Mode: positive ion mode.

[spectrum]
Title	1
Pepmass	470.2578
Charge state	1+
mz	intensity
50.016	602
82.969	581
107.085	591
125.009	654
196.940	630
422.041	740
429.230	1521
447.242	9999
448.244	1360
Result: No annotation. Retention 5.3 min.

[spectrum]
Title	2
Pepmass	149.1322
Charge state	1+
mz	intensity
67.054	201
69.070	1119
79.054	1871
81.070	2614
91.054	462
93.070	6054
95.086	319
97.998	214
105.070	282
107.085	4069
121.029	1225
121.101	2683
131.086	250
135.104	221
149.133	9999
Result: The ion is C11H17+. Retention 5.3 min.
Peaks:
- 69.070: C5H9+ (C6H8 lost)
- 79.054: C6H7+ (C5H10 lost)
- 81.070: C6H9+ (C5H8 lost)
- 91.054: C7H7+ (C4H10 lost)
- 93.070: C7H9+ (C4H8 lost)
- 95.086: C7H11+ (C4H6 lost)
- 105.070: C8H9+ (C3H8 lost)
- 107.085: C8H11+ (C3H6 lost)
- 121.101: C9H13+ (C2H4 lost)
- 149.133: C11H17+ precursor

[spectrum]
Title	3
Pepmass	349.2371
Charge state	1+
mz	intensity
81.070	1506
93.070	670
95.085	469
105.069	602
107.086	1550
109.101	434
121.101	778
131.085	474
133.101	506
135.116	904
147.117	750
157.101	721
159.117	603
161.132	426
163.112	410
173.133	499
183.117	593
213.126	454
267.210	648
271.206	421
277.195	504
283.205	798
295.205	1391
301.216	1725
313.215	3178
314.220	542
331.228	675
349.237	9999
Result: Likely formula C21H32O4 ([M+H]+, ion C21H33O4+). Retention 3.5 min.
Possible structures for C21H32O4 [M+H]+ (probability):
- Alfadolone, CC12CC(=O)C3C(CCC4CC(O)CCC43C)C1CCC2C(=O)CO: 0.35
- CC1(O)CCC2C(CCC3C2C(=O)CC2(C)C(C(=O)CO)CCC32)C1: 0.13
- CC(=O)C1(O)CCC2C3CCC4CC(O)CCC4(C)C3C(=O)CC21C: 0.12
- CC(=O)C1CCC2C3CCC4CC(O)C(O)CC4(C)C3C(=O)CC12C: 0.08
- CC(=O)C1CCC2C1(C)CCC1C23CCC2(O)CC(O)CCC12CO3: 0.07
- not listed: 0.25
Peaks:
- 81.070: C6H9+
- 93.070: C7H9+
- 95.085: C7H11+
- 105.069: C8H9+
- 107.086: C8H11+
- 109.101: C8H13+
- 121.101: C9H13+
- 131.085: C10H11+
- 133.101: C10H13+
- 135.116: C10H15+
- 147.117: C11H15+
- 157.101: C12H13+ (C9H20O4 lost)
- 159.117: C12H15+ (C9H18O4 lost)
- 161.132: C12H17+ (C9H16O4 lost)
- 163.112: C11H15O+ (C10H18O3 lost)
- 173.133: C13H17+ (C8H16O4 lost)
- 183.117: C14H15+ (C7H18O4 lost)
- 267.210: C20H27+ (CH6O4 lost)
- 271.206: C19H27O+ (C2H6O3 lost)
- 277.195: C21H25+ (H8O4 lost)
- 283.205: C20H27O+ (CH6O3 lost)
- 295.205: C21H27O+ (3 H2O lost)
- 301.216: C20H29O2+ (CH4O2 lost)
- 313.215: C21H29O2+ (2 H2O lost)
- 349.237: C21H33O4+ precursor

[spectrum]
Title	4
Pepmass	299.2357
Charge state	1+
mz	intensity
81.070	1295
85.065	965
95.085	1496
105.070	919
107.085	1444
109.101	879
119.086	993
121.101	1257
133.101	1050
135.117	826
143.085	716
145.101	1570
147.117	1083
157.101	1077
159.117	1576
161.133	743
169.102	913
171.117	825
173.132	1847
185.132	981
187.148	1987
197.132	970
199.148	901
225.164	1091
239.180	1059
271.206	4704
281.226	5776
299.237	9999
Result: The ion is C21H31O+. Class: Steroids and steroid derivatives. Retention 4.6 min.
Peaks:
- 81.070: C6H9+
- 85.065: C5H9O+
- 95.085: C7H11+
- 105.070: C8H9+ (C13H22O lost)
- 107.085: C8H11+ (C13H20O lost)
- 109.101: C8H13+ (C13H18O lost)
- 119.086: C9H11+ (C12H20O lost)
- 121.101: C9H13+ (C12H18O lost)
- 133.101: C10H13+ (C11H18O lost)
- 135.117: C10H15+ (C11H16O lost)
- 143.085: C11H11+ (C10H20O lost)
- 145.101: C11H13+ (C10H18O lost)
- 147.117: C11H15+ (C10H16O lost)
- 157.101: C12H13+ (C9H18O lost)
- 159.117: C12H15+ (C9H16O lost)
- 161.133: C12H17+ (C9H14O lost)
- 169.102: C13H13+ (C8H18O lost)
- 171.117: C13H15+ (C8H16O lost)
- 173.132: C13H17+ (C8H14O lost)
- 185.132: C14H17+ (C7H14O lost)
- 187.148: C14H19+ (C7H12O lost)
- 197.132: C15H17+ (C6H14O lost)
- 199.148: C15H19+ (C6H12O lost)
- 225.164: C17H21+ (C4H10O lost)
- 239.180: C18H23+ (C3H8O lost)
- 271.206: C19H27O+ (C2H4 lost)
- 281.226: C21H29+ (H2O lost)
- 299.237: C21H31O+ precursor

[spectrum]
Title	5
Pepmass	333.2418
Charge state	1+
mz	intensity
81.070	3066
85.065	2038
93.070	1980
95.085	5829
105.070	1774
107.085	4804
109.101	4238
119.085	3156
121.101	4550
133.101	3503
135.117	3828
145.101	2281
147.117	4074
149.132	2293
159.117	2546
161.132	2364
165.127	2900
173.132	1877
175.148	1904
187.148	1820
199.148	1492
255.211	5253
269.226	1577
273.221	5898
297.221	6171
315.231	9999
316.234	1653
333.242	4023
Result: Likely formula C21H32O3 ([M+H]+, ion C21H33O3+). Retention 4.8 min.
Possible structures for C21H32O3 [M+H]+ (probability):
- Alfaxalone, CC(=O)C1CCC2C3CCC4CC(O)CCC4(C)C3C(=O)CC12C: 0.24
- CC(=O)C1CCC2C3CCC4CCC(O)CC4(C)C3C(=O)CC12C: 0.06
- CC(=O)C1CCC2C3CCC4CCCC(O)C4(C)C3C(=O)CC12C: 0.05
- CC(=O)C1CCC2C3CCC4CC(O)C(=O)CC4(C)C3CCC12C: 0.05
- CC(=O)C1CCC2(C)C(CCC3C4CCC(=O)OC4(C)CCC32)C1 (in silico): 0.03
- not listed: 0.57
Peaks:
- 81.070: C6H9+
- 85.065: C5H9O+
- 93.070: C7H9+
- 95.085: C7H11+
- 105.070: C8H9+
- 107.085: C8H11+
- 109.101: C8H13+
- 119.085: C9H11+
- 121.101: C9H13+
- 133.101: C10H13+
- 135.117: C10H15+ (C11H18O3 lost)
- 145.101: C11H13+ (C10H20O3 lost)
- 147.117: C11H15+ (C10H18O3 lost)
- 149.132: C11H17+ (C10H16O3 lost)
- 159.117: C12H15+ (C9H18O3 lost)
- 161.132: C12H17+ (C9H16O3 lost)
- 165.127: C11H17O+ (C10H16O2 lost)
- 173.132: C13H17+ (C8H16O3 lost)
- 175.148: C13H19+ (C8H14O3 lost)
- 187.148: C14H19+ (C7H14O3 lost)
- 199.148: C15H19+ (C6H14O3 lost)
- 255.211: C19H27+ (C2H6O3 lost)
- 269.226: C20H29+ (CH2O2 + H2O lost)
- 273.221: C19H29O+ (C2H4O2 lost)
- 297.221: C21H29O+ (2 H2O lost)
- 315.231: C21H31O2+ (H2O lost)
- 333.242: C21H33O3+ precursor

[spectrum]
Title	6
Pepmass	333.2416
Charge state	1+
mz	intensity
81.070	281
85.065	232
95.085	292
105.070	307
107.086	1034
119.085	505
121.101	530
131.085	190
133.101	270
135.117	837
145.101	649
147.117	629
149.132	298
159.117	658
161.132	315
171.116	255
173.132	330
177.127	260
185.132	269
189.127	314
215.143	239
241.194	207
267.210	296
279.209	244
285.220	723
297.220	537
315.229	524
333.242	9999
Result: Likely formula C21H32O3 ([M+H]+, ion C21H33O3+). Class: Steroids and steroid derivatives. Retention 4.1 min.
Possible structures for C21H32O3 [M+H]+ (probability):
- 5beta-dihydrodeoxycorticosterone, CC12CCC(=O)CC1CCC1C2CCC2(C)C(C(=O)CO)CCC12: 0.18
- CC1=C2CC(=O)CC(C)C2(CO)C2CCC3(C)C(O)CCC3C2C1: 0.09
- CC12CC(=O)C3C(CCC4CC(O)CCC43C)C1CCC2=CCO: 0.08
- Alfaxalone, CC(=O)C1CCC2C3CCC4CC(O)CCC4(C)C3C(=O)CC12C: 0.08
- CC12CC(=O)C3C(CCC4CC(O)CCC43C)C1CCC2C1CO1 (in silico): 0.04
- not listed: 0.53
Peaks:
- 81.070: C6H9+
- 85.065: C5H9O+
- 95.085: C7H11+
- 105.070: C8H9+
- 107.086: C8H11+
- 119.085: C9H11+
- 121.101: C9H13+
- 131.085: C10H11+
- 133.101: C10H13+
- 135.117: C10H15+ (C11H18O3 lost)
- 145.101: C11H13+ (C10H20O3 lost)
- 147.117: C11H15+ (C10H18O3 lost)
- 149.132: C11H17+ (C10H16O3 lost)
- 159.117: C12H15+ (C9H18O3 lost)
- 161.132: C12H17+ (C9H16O3 lost)
- 171.116: C13H15+ (C8H18O3 lost)
- 173.132: C13H17+ (C8H16O3 lost)
- 177.127: C12H17O+ (C9H16O2 lost)
- 185.132: C14H17+ (C7H16O3 lost)
- 189.127: C13H17O+ (C8H16O2 lost)
- 215.143: C15H19O+ (C6H14O2 lost)
- 241.194: C18H25+ (C3H8O3 lost)
- 267.210: C20H27+ (CH6O3 lost)
- 285.220: C20H29O+ (CH4O2 lost)
- 297.220: C21H29O+ (2 H2O lost)
- 333.242: C21H33O3+ precursor

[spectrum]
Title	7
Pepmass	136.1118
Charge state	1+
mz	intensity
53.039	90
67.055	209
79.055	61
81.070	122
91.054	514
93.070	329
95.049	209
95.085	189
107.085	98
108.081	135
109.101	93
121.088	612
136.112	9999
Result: The ion is C9H14N+. Retention 3.4 min.
Peaks:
- 53.039: C4H5+ (C5H9N lost)
- 67.055: C5H7+ (C4H7N lost)
- 79.055: C6H7+ (C3H7N lost)
- 81.070: C6H9+ (C3H5N lost)
- 91.054: C7H7+ (C2H7N lost)
- 93.070: C7H9+ (C2H5N lost)
- 95.085: C7H11+ (C2H3N lost)
- 107.085: C8H11+ (CH3N lost)
- 108.081: C7H10N+ (C2H4 lost)
- 109.101: C8H13+ (HCN lost)
- 121.088: C8H11N+•
- 136.112: C9H14N+ precursor

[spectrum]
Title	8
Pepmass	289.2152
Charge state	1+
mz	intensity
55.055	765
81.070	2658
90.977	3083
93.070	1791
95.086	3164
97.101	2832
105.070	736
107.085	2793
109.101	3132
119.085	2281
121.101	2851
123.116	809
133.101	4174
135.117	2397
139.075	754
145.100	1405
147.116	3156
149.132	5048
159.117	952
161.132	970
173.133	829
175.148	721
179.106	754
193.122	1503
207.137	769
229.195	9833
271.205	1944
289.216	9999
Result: The ion is C19H29O2+. Retention 4.3 min.
Possible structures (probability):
- Oxandrolone, CC12COC(=O)CC1CCC1C2CCC2(C)C1CCC2(C)O as [M+H-H2O]+: 0.14
- CC1(C)CCC2=C1CCC1C2CCC2CC(=O)OCC21C as [M+H]+: 0.09
- not listed: 0.77
Peaks:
- 55.055: C4H7+
- 81.070: C6H9+
- 93.070: C7H9+ (C12H20O2 lost)
- 95.086: C7H11+ (C12H18O2 lost)
- 97.101: C7H13+ (C12H16O2 lost)
- 105.070: C8H9+ (C11H20O2 lost)
- 107.085: C8H11+ (C11H18O2 lost)
- 109.101: C8H13+ (C11H16O2 lost)
- 119.085: C9H11+ (C10H18O2 lost)
- 121.101: C9H13+ (C10H16O2 lost)
- 123.116: C9H15+ (C10H14O2 lost)
- 133.101: C10H13+ (C9H16O2 lost)
- 135.117: C10H15+ (C9H14O2 lost)
- 139.075: C8H11O2+ (C11H18 lost)
- 145.100: C11H13+ (C8H16O2 lost)
- 147.116: C11H15+ (C8H14O2 lost)
- 149.132: C11H17+ (C8H12O2 lost)
- 159.117: C12H15+ (C7H14O2 lost)
- 161.132: C12H17+ (C7H12O2 lost)
- 173.133: C13H17+ (C6H12O2 lost)
- 175.148: C13H19+ (C6H10O2 lost)
- 179.106: C11H15O2+ (C8H14 lost)
- 193.122: C12H17O2+ (C7H12 lost)
- 207.137: C13H19O2+ (C6H10 lost)
- 229.195: C17H25+ (C2H4O2 lost)
- 271.205: C19H27O+ (H2O lost)
- 289.216: C19H29O2+ precursor

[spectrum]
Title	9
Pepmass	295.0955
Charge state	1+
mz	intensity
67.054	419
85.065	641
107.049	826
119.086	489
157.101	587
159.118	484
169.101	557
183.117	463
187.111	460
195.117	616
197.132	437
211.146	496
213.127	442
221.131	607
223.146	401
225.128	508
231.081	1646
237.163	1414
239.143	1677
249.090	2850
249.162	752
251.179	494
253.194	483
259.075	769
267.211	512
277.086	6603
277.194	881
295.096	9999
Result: The ion is C18H15O4+. Retention 3.6 min.
Possible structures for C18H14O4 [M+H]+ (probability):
- 3,6-diphenylbenzene-1,2,4,5-tetrol, Oc1c(O)c(-c2ccccc2)c(O)c(O)c1-c1ccccc1: 0.11
- not listed: 0.89
Peaks:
- 67.054: C5H7+
- 107.049: C7H7O+ (C11H8O3 lost)
- 195.117: C15H15+ (C3O4 lost)
- 231.081: C17H11O+ (CH2O2 + H2O lost)
- 249.090: C17H13O2+ (CH2O2 lost)
- 259.075: C18H11O2+ (2 H2O lost)
- 277.086: C18H13O3+ (H2O lost)
- 295.096: C18H15O4+ precursor

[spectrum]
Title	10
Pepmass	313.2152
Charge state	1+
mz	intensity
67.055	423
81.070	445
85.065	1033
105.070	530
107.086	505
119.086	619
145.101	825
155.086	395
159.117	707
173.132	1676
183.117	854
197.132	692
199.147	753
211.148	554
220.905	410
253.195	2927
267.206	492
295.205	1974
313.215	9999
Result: The ion is C21H29O2+. Class: Steroids and steroid derivatives. Retention 4.4 min.
Peaks:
- 67.055: C5H7+
- 81.070: C6H9+
- 85.065: C5H9O+
- 105.070: C8H9+
- 107.086: C8H11+
- 119.086: C9H11+ (C12H18O2 lost)
- 145.101: C11H13+ (C10H16O2 lost)
- 155.086: C12H11+ (C9H18O2 lost)
- 159.117: C12H15+ (C9H14O2 lost)
- 173.132: C13H17+ (C8H12O2 lost)
- 183.117: C14H15+ (C7H14O2 lost)
- 197.132: C15H17+ (C6H12O2 lost)
- 199.147: C15H19+ (C6H10O2 lost)
- 211.148: C16H19+ (C5H10O2 lost)
- 253.195: C19H25+ (C2H4O2 lost)
- 295.205: C21H27O+ (H2O lost)
- 313.215: C21H29O2+ precursor

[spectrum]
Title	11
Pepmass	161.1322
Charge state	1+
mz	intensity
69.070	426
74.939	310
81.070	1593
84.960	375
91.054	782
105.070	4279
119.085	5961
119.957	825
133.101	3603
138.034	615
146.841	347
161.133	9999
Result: The ion is C12H17+. Retention 5.0 min.
Peaks:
- 69.070: C5H9+ (C7H8 lost)
- 81.070: C6H9+ (C6H8 lost)
- 91.054: C7H7+ (C5H10 lost)
- 105.070: C8H9+ (C4H8 lost)
- 119.085: C9H11+ (C3H6 lost)
- 133.101: C10H13+ (C2H4 lost)
- 161.133: C12H17+ precursor

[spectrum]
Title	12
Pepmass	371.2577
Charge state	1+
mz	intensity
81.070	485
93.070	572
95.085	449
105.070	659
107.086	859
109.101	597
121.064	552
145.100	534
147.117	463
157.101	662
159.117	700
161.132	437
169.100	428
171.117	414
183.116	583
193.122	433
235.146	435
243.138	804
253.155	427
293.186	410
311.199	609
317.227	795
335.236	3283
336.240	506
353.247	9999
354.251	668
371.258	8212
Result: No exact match. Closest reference: 12-Ketolithocholic acid, CC(CCC(=O)O)C1CCC2C3CCC4CC(O)CCC4(C)C3CC(=O)C12C ([M+H-H2O]+ 373.2737), shifted by -2.0157 (-H2). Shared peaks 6, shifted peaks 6. Ion formula C24H35O3+. Treat the relationship as a lead only. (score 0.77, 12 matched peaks). Retention 4.6 min.
Peaks:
- 81.070: C6H9+
- 93.070: C7H9+
- 95.085: C7H11+
- 105.070: C8H9+
- 107.086: C8H11+
- 109.101: C8H13+
- 145.100: C11H13+
- 147.117: C11H15+
- 157.101: C12H13+
- 159.117: C12H15+
- 161.132: C12H17+
- 171.117: C13H15+
- 183.116: C14H15+ (C10H20O3 lost)
- 193.122: C12H17O2+ (C12H18O lost)
- 317.227: C24H29+ (3 H2O lost)
- 335.236: C24H31O+ (2 H2O lost)
- 353.247: C24H33O2+ (H2O lost)
- 371.258: C24H35O3+ precursor

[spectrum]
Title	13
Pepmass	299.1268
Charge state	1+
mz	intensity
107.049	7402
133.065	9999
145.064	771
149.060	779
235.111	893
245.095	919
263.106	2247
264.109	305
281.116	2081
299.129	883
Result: Putatively Enterolactone (C18H18O4, [M+H]+): O=C1OCC(Cc2cccc(O)c2)C1Cc1cccc(O)c1. Belongs to Furanoid lignans. Retention 4.3 min.
Peaks:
- 107.049: C7H7O+ (C11H12O3 lost)
- 133.065: C9H9O+ (C9H10O3 lost)
- 145.064: C10H9O+ (C8H10O3 lost)
- 149.060: C9H9O2+ (C9H10O2 lost)
- 235.111: C17H15O+ (CH2O2 + H2O lost)
- 263.106: C18H15O2+ (2 H2O lost)
- 281.116: C18H17O3+ (H2O lost)
- 299.129: C18H19O4+ precursor

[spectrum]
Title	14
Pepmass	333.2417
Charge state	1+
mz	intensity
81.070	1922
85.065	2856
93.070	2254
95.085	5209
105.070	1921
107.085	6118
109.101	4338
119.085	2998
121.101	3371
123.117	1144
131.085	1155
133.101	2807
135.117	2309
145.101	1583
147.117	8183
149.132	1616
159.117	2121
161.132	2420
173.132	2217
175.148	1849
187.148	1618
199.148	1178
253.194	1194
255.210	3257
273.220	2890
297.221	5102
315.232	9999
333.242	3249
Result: Likely formula C21H32O3 ([M+H]+, ion C21H33O3+). Retention 5.0 min.
Possible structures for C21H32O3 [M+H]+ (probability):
- Alfaxalone, CC(=O)C1CCC2C3CCC4CC(O)CCC4(C)C3C(=O)CC12C: 0.24
- CC(=O)C1CCC2C3CCC4CCC(O)CC4(C)C3C(=O)CC12C: 0.06
- CC(=O)C1CCC2C3CCC4CCCC(O)C4(C)C3C(=O)CC12C: 0.05
- CC(=O)C1CCC2C3CCC4CC(O)C(=O)CC4(C)C3CCC12C: 0.05
- CC(=O)C1CCC2(C)C(CCC3C4CCC(=O)OC4(C)CCC32)C1 (in silico): 0.03
- not listed: 0.57
Peaks:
- 81.070: C6H9+
- 85.065: C5H9O+
- 93.070: C7H9+
- 95.085: C7H11+
- 105.070: C8H9+
- 107.085: C8H11+
- 109.101: C8H13+
- 119.085: C9H11+
- 121.101: C9H13+
- 123.117: C9H15+
- 131.085: C10H11+
- 133.101: C10H13+
- 135.117: C10H15+ (C11H18O3 lost)
- 145.101: C11H13+ (C10H20O3 lost)
- 147.117: C11H15+ (C10H18O3 lost)
- 149.132: C11H17+ (C10H16O3 lost)
- 159.117: C12H15+ (C9H18O3 lost)
- 161.132: C12H17+ (C9H16O3 lost)
- 173.132: C13H17+ (C8H16O3 lost)
- 175.148: C13H19+ (C8H14O3 lost)
- 187.148: C14H19+ (C7H14O3 lost)
- 199.148: C15H19+ (C6H14O3 lost)
- 253.194: C19H25+ (C2H8O3 lost)
- 255.210: C19H27+ (C2H6O3 lost)
- 273.220: C19H29O+ (C2H4O2 lost)
- 297.221: C21H29O+ (2 H2O lost)
- 315.232: C21H31O2+ (H2O lost)
- 333.242: C21H33O3+ precursor

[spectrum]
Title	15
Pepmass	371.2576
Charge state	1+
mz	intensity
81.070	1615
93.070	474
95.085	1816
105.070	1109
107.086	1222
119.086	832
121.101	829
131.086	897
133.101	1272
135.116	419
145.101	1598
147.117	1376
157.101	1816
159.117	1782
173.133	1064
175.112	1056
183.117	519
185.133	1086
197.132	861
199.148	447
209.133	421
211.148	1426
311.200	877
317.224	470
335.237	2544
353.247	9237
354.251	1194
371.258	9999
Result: The ion is C24H35O3+. Class: Steroids and steroid derivatives. Retention 3.9 min.
Peaks:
- 81.070: C6H9+
- 93.070: C7H9+
- 95.085: C7H11+
- 105.070: C8H9+
- 107.086: C8H11+
- 119.086: C9H11+
- 121.101: C9H13+
- 131.086: C10H11+
- 133.101: C10H13+
- 135.116: C10H15+
- 145.101: C11H13+
- 147.117: C11H15+
- 157.101: C12H13+
- 159.117: C12H15+
- 173.133: C13H17+ (C11H18O3 lost)
- 175.112: C12H15O+ (C12H20O2 lost)
- 183.117: C14H15+ (C10H20O3 lost)
- 185.133: C14H17+ (C10H18O3 lost)
- 197.132: C15H17+ (C9H18O3 lost)
- 199.148: C15H19+ (C9H16O3 lost)
- 209.133: C16H17+ (C8H18O3 lost)
- 211.148: C16H19+ (C8H16O3 lost)
- 311.200: C21H27O2+ (C3H8O lost)
- 335.237: C24H31O+ (2 H2O lost)
- 353.247: C24H33O2+ (H2O lost)
- 371.258: C24H35O3+ precursor

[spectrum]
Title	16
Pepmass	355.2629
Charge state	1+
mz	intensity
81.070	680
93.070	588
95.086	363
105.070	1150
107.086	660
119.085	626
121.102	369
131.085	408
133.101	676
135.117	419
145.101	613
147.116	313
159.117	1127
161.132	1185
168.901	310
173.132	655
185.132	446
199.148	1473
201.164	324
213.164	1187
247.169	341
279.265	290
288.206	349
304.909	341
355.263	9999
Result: The ion is C24H35O2+. Class: Steroids and steroid derivatives. Retention 3.8 min.
Possible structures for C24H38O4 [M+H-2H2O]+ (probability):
- Apocholic acid, CC(CCC(=O)O)C1CCC2=C3CCC4CC(O)CCC4(C)C3CC(O)C21C: 0.07
- 3a,7k-chenodeoxy-cholic-acid, CC(CCC(=O)O)C1CCC2C3C(=O)CC4CC(O)CCC4(C)C3CCC12C: 0.04
- not listed: 0.89
Peaks:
- 81.070: C6H9+
- 93.070: C7H9+
- 95.086: C7H11+
- 105.070: C8H9+
- 107.086: C8H11+
- 119.085: C9H11+
- 121.102: C9H13+
- 131.085: C10H11+
- 133.101: C10H13+
- 135.117: C10H15+
- 145.101: C11H13+
- 147.116: C11H15+
- 159.117: C12H15+ (C12H20O2 lost)
- 161.132: C12H17+ (C12H18O2 lost)
- 173.132: C13H17+ (C11H18O2 lost)
- 185.132: C14H17+ (C10H18O2 lost)
- 199.148: C15H19+ (C9H16O2 lost)
- 201.164: C15H21+ (C9H14O2 lost)
- 213.164: C16H21+ (C8H14O2 lost)
- 247.169: C16H23O2+ (C8H12 lost)
- 355.263: C24H35O2+ precursor

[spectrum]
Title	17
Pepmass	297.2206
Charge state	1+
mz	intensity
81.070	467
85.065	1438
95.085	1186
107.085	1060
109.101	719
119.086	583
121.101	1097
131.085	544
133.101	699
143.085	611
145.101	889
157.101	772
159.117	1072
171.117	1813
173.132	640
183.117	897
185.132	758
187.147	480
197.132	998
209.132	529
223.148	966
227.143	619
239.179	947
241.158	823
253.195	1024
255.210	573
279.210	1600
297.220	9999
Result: The ion is C21H29O+. Class: Steroids and steroid derivatives. Retention 4.8 min.
Peaks:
- 81.070: C6H9+
- 85.065: C5H9O+
- 95.085: C7H11+
- 107.085: C8H11+ (C13H18O lost)
- 109.101: C8H13+ (C13H16O lost)
- 119.086: C9H11+ (C12H18O lost)
- 121.101: C9H13+ (C12H16O lost)
- 131.085: C10H11+ (C11H18O lost)
- 133.101: C10H13+ (C11H16O lost)
- 143.085: C11H11+ (C10H18O lost)
- 145.101: C11H13+ (C10H16O lost)
- 157.101: C12H13+ (C9H16O lost)
- 159.117: C12H15+ (C9H14O lost)
- 171.117: C13H15+ (C8H14O lost)
- 173.132: C13H17+ (C8H12O lost)
- 183.117: C14H15+ (C7H14O lost)
- 185.132: C14H17+ (C7H12O lost)
- 187.147: C14H19+ (C7H10O lost)
- 197.132: C15H17+ (C6H12O lost)
- 209.132: C16H17+ (C5H12O lost)
- 223.148: C17H19+ (C4H10O lost)
- 227.143: C16H19O+ (C5H10 lost)
- 239.179: C18H23+ (C3H6O lost)
- 241.158: C17H21O+ (C4H8 lost)
- 253.195: C19H25+ (C2H4O lost)
- 255.210: C19H27+ (C2H2O lost)
- 279.210: C21H27+ (H2O lost)
- 297.220: C21H29O+ precursor

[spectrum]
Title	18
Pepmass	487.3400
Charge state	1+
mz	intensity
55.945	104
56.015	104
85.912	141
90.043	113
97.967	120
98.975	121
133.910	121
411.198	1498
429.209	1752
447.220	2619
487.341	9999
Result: Unassigned. Retention 5.1 min.

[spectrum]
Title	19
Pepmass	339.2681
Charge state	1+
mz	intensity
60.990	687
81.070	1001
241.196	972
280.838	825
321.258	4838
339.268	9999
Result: Ion formula probably C24H35O+. Retention 5.0 min.
Peaks:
- 81.070: C6H9+
- 241.196: C18H25+ (C6H10O lost)
- 321.258: C24H33+ (H2O lost)
- 339.268: C24H35O+ precursor

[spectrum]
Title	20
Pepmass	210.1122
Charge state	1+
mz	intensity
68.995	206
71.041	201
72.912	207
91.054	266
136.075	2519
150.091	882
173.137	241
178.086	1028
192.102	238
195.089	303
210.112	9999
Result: Likely formula C11H15NO3 ([M+H]+, ion C11H16NO3+). Retention 3.4 min.
Peaks:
- 91.054: C7H7+ (C4H9NO3 lost)
- 136.075: C8H10NO+ (C3H6O2 lost)
- 150.091: C9H12NO+ (C2H4O2 lost)
- 178.086: C10H12NO2+ (CH4O lost)
- 192.102: C11H14NO2+ (H2O lost)
- 195.089: C10H13NO3+•
- 210.112: C11H16NO3+ precursor

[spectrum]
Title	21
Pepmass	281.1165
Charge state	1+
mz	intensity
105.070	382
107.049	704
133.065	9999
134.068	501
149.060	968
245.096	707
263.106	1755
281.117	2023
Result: The ion is C18H17O3+. Class: Furanoid lignans. Retention 4.3 min.
Peaks:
- 107.049: C7H7O+ (C11H10O2 lost)
- 133.065: C9H9O+ (C9H8O2 lost)
- 149.060: C9H9O2+ (C9H8O lost)
- 245.096: C18H13O+ (2 H2O lost)
- 263.106: C18H15O2+ (H2O lost)
- 281.117: C18H17O3+ precursor

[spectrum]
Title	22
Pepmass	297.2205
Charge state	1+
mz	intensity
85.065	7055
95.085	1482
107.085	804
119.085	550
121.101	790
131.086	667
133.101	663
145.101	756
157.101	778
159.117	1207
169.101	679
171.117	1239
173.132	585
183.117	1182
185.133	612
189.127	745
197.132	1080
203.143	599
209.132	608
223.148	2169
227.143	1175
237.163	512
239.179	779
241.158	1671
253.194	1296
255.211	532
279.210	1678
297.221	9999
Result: The ion is C21H29O+. Class: Steroids and steroid derivatives. Retention 5.0 min.
Peaks:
- 85.065: C5H9O+
- 95.085: C7H11+
- 107.085: C8H11+ (C13H18O lost)
- 119.085: C9H11+ (C12H18O lost)
- 121.101: C9H13+ (C12H16O lost)
- 131.086: C10H11+ (C11H18O lost)
- 133.101: C10H13+ (C11H16O lost)
- 145.101: C11H13+ (C10H16O lost)
- 157.101: C12H13+ (C9H16O lost)
- 159.117: C12H15+ (C9H14O lost)
- 169.101: C13H13+ (C8H16O lost)
- 171.117: C13H15+ (C8H14O lost)
- 173.132: C13H17+ (C8H12O lost)
- 183.117: C14H15+ (C7H14O lost)
- 185.133: C14H17+ (C7H12O lost)
- 189.127: C13H17O+ (C8H12 lost)
- 197.132: C15H17+ (C6H12O lost)
- 203.143: C14H19O+ (C7H10 lost)
- 209.132: C16H17+ (C5H12O lost)
- 223.148: C17H19+ (C4H10O lost)
- 227.143: C16H19O+ (C5H10 lost)
- 237.163: C18H21+ (C3H8O lost)
- 239.179: C18H23+ (C3H6O lost)
- 241.158: C17H21O+ (C4H8 lost)
- 253.194: C19H25+ (C2H4O lost)
- 255.211: C19H27+ (C2H2O lost)
- 279.210: C21H27+ (H2O lost)
- 297.221: C21H29O+ precursor

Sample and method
Organism: Rattus
MS platform: Q Exactive
Preparation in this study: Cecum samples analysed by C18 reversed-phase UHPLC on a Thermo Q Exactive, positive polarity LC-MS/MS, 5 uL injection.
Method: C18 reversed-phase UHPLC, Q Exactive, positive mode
Material: cecum
Study: SEED - Rat Cecum
